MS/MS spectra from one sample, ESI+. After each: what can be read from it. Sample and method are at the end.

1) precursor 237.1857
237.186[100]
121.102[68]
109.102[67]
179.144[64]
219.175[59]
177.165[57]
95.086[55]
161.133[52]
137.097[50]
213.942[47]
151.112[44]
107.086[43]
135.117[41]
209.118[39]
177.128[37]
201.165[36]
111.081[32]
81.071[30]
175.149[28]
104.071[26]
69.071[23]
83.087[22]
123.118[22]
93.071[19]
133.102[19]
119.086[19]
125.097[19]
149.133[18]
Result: Composition C15H25O2+; not identified further. Likely class: Prenol lipids. (p = 1.00). Elutes at 4.0 min.
Annotated peaks: 237.186 = C15H25O2+ (precursor); 219.175 = C15H23O+ loss of H2O; 201.165 = C15H21+ loss of 2 H2O; 179.144 = C12H19O+ loss of C3H6O; 177.165 = C13H21+ loss of C2H4O2; 177.128 = C12H17O+ loss of C3H8O; 175.149 = C13H19+ loss of C2H6O2; 161.133 = C12H17+ loss of C3H8O2; 151.112 = C10H15O+ loss of C5H10O; 149.133 = C11H17+ loss of C4H8O2; 137.097 = C9H13O+ loss of C6H12O; 135.117 = C10H15+ loss of C5H10O2; 133.102 = C10H13+ loss of C5H12O2; 125.097 = C8H13O+ loss of C7H12O; 123.118 = C9H15+ loss of C6H10O2; 121.102 = C9H13+ loss of C6H12O2; 119.086 = C9H11+ loss of C6H14O2; 111.081 = C7H11O+ loss of C8H14O; 109.102 = C8H13+ loss of C7H12O2; 107.086 = C8H11+ loss of C7H14O2; 95.086 = C7H11+ loss of C8H14O2; 93.071 = C7H9+ loss of C8H16O2; 83.087 = C6H11+ loss of C9H14O2; 81.071 = C6H9+ loss of C9H16O2; 69.071 = C5H9+ loss of C10H16O2

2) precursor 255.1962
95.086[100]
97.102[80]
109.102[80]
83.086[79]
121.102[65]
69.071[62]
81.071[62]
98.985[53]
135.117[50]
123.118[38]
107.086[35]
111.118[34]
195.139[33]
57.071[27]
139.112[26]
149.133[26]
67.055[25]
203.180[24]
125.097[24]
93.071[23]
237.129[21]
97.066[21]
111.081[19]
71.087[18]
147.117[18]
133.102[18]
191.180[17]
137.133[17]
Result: Composition C15H27O3+; not identified further. (p = 1.00). Elutes at 4.0 min.
Annotated peaks: 195.139 = C12H19O2+ loss of C3H8O; 191.180 = C14H23+ loss of CH2O2 + H2O; 149.133 = C11H17+ loss of C4H10O3; 139.112 = C9H15O+ loss of C6H12O2; 137.133 = C10H17+ loss of C5H10O3; 135.117 = C10H15+ loss of C5H12O3; 133.102 = C10H13+ loss of C5H14O3; 125.097 = C8H13O+ loss of C7H14O2; 123.118 = C9H15+ loss of C6H12O3; 121.102 = C9H13+ loss of C6H14O3; 111.118 = C8H15+ loss of C7H12O3; 111.081 = C7H11O+ loss of C8H16O2; 109.102 = C8H13+ loss of C7H14O3; 107.086 = C8H11+ loss of C7H16O3; 97.102 = C7H13+ loss of C8H14O3; 97.066 = C6H9O+ loss of C9H18O2; 95.086 = C7H11+ loss of C8H16O3; 93.071 = C7H9+ loss of C8H18O3; 83.086 = C6H11+ loss of C9H16O3; 81.071 = C6H9+ loss of C9H18O3; 71.087 = C5H11+ loss of C10H16O3; 69.071 = C5H9+ loss of C10H18O3; 67.055 = C5H7+ loss of C10H20O3; 57.071 = C4H9+ loss of C11H18O3

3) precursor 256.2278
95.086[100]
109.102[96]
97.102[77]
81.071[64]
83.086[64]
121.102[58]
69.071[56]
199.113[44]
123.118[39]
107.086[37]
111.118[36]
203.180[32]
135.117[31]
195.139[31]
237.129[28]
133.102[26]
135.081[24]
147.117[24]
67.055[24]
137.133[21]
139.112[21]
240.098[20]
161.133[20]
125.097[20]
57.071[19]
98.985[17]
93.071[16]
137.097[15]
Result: Composition C15H30NO2+; not identified further. (p = 0.99). Elutes at 4.0 min.
Annotated peaks: 203.180 = C15H23+ loss of 2 H2O + NH3; 161.133 = C12H17+ loss of C3H13NO2; 139.112 = C9H15O+ loss of C6H15NO; 137.133 = C10H17+ loss of C5H13NO2; 137.097 = C9H13O+ loss of C6H17NO; 135.117 = C10H15+ loss of C5H15NO2; 135.081 = C9H11O+ loss of C6H19NO; 133.102 = C10H13+ loss of C5H17NO2; 125.097 = C8H13O+ loss of C7H17NO; 123.118 = C9H15+ loss of C6H15NO2; 121.102 = C9H13+ loss of C6H17NO2; 111.118 = C8H15+ loss of C7H15NO2; 109.102 = C8H13+ loss of C7H17NO2; 107.086 = C8H11+ loss of C7H19NO2; 97.102 = C7H13+ loss of C8H17NO2; 95.086 = C7H11+ loss of C8H19NO2; 93.071 = C7H9+ loss of C8H21NO2; 83.086 = C6H11+ loss of C9H19NO2; 81.071 = C6H9+ loss of C9H21NO2; 69.071 = C5H9+ loss of C10H21NO2; 67.055 = C5H7+ loss of C10H23NO2; 57.071 = C4H9+ loss of C11H21NO2

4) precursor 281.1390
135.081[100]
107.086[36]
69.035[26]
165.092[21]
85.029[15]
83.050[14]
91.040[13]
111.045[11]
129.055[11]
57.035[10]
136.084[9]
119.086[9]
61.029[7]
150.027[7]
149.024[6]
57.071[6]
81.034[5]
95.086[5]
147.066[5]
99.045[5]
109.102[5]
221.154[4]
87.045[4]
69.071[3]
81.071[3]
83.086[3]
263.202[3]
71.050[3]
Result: Composition C15H21O5+; not identified further. (p = 1.00). Elutes at 4.1 min.
Annotated peaks: 165.092 = C10H13O2+ loss of C5H8O3; 149.024 = C8H5O3+ loss of C7H16O2; 147.066 = C6H11O4+ loss of C9H10O; 135.081 = C9H11O+ loss of C6H10O4; 129.055 = C6H9O3+ loss of C9H12O2; 119.086 = C9H11+ loss of C6H10O5; 111.045 = C6H7O2+ loss of C9H14O3; 109.102 = C8H13+ loss of C7H8O5; 107.086 = C8H11+ loss of C7H10O5; 99.045 = C5H7O2+ loss of C10H14O3; 95.086 = C7H11+ loss of C8H10O5; 91.040 = C3H7O3+ loss of C12H14O2; 85.029 = C4H5O2+ loss of C11H16O3; 83.050 = C5H7O+ loss of C10H14O4; 81.034 = C5H5O+; 69.035 = C4H5O+; 61.029 = C2H5O2+; 57.071 = C4H9+; 57.035 = C3H5O+
Possible structures for C15H22O6 [M+H-H2O]+ (probability): Cc1ccc(C2OC(CO)C(O)C(C(O)CO)O2)cc1C: 27%; Cc1ccc(C2OCC(O)C(C(O)C(O)CO)O2)cc1C: 9%; Cc1ccc(C2OCC(O)C(C(O)C(O)CO)O2)c(C)c1: 7%; not listed: 57%

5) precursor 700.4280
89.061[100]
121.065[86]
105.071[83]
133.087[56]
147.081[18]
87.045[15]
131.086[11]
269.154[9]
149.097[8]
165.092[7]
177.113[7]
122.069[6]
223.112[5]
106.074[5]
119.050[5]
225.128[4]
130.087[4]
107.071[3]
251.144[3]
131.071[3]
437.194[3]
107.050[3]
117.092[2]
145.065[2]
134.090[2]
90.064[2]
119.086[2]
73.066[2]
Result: C36H62NO12+; most likely C36H58O12 as [M+NH4]+. No structure assigned. (p = 0.96). Elutes at 4.1 min.
Annotated peaks: 223.112 = C16H15O+; 177.113 = C8H17O4+; 165.092 = C10H13O2+; 149.097 = C10H13O+; 147.081 = C10H11O+; 133.087 = C6H13O3+; 131.086 = C10H11+; 121.065 = C8H9O+; 119.050 = C8H7O+; 105.071 = C8H9+; 89.061 = C4H9O2+; 87.045 = C4H7O2+

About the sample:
Organism or sample type: Mus musculus
Acquired on: Q Exactive Plus
Run details: dose: 0; treatment: untreated control; strain: Neuro-2a; material: cells
Dataset: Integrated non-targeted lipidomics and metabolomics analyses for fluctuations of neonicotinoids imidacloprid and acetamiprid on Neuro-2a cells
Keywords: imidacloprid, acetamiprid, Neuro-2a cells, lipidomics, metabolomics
